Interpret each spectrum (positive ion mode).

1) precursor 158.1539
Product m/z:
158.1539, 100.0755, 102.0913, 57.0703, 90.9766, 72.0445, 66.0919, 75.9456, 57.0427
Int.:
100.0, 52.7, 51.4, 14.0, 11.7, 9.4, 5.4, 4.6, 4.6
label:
precursor, C5H10NO+, C5H12NO+, C4H9+, -, C3H6NO+, -, -, -
What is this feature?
Likely formula C9H19NO ([M+H]+, ion C9H20NO+). Observed at 10.8 min.
Candidates for C9H19NO [M+H]+, with the chance of each: N,N-dibutylformamide, CCCCN(C=O)CCCC: 49%; N-butyl-N-(2-methylpropyl)formamide, CCCCN(C=O)CC(C)C: 4%; none of these: 47%

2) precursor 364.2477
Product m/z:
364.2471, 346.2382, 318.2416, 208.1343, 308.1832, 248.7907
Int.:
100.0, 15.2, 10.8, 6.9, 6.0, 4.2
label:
precursor, C21H32NO3+, C20H32NO2+, -, -, -
Identity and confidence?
The ion is C21H34NO4+. Observed at 2.5 min.
Candidates for C21H33NO4 [M+H]+, with the chance of each: Cardiopetalidine, CCN1CC2(C)CCC(O)C34C5CC6CCC(O)(C5C6O)C(O)(CC23)C14: 14%; 4-(13-carboxytridecylamino)benzoic acid, O=C(O)CCCCCCCCCCCCCNc1ccc(C(=O)O)cc1: 4%; CCN1CC2(C)CCC(O)C34C5CC6C(O)CC(O)(C(CC23)C14)C5C6O: 3%; none of these: 79%

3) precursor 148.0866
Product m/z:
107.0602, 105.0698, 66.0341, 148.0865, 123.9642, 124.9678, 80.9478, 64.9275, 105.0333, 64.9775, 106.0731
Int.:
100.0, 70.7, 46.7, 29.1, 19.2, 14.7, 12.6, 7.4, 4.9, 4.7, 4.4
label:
C6H7N2+, -, C4H4N+, precursor, -, -, -, -, -, -, -
Identity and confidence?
The ion is C8H10N3+. Observed at 5.9 min.

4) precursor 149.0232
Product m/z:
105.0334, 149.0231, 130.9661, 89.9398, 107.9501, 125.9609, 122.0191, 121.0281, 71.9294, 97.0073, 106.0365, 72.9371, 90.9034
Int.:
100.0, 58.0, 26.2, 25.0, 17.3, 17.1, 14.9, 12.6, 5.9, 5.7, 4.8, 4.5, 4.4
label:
C7H5O+, precursor, -, -, -, -, -, C7H5O2+, -, -, -, -, -
Which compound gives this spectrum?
The ion is C8H5O3+. Observed at 1.0 min.

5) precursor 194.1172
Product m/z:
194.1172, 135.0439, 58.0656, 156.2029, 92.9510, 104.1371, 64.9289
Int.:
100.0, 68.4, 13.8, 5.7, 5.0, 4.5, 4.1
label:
precursor, C8H7O2+, C3H8N+, -, -, -, -
Best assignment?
Likely formula C11H15NO2 ([M+H]+, ion C11H16NO2+). Observed at 3.1 min.
Candidates for C11H15NO2 [M+H]+, with the chance of each: 1,3-Benzodioxolylbutanamine, CCC(N)Cc1ccc2c(c1)OCO2: 20%; CNC(C)Cc1cccc(C(=O)O)c1 (in silico): 3%; none of these: 77%

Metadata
MS platform: Q Exactive
Study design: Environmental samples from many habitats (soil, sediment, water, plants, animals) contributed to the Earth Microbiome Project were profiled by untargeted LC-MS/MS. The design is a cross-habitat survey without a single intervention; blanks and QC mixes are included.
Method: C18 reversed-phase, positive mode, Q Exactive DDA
Run type: blank
Title: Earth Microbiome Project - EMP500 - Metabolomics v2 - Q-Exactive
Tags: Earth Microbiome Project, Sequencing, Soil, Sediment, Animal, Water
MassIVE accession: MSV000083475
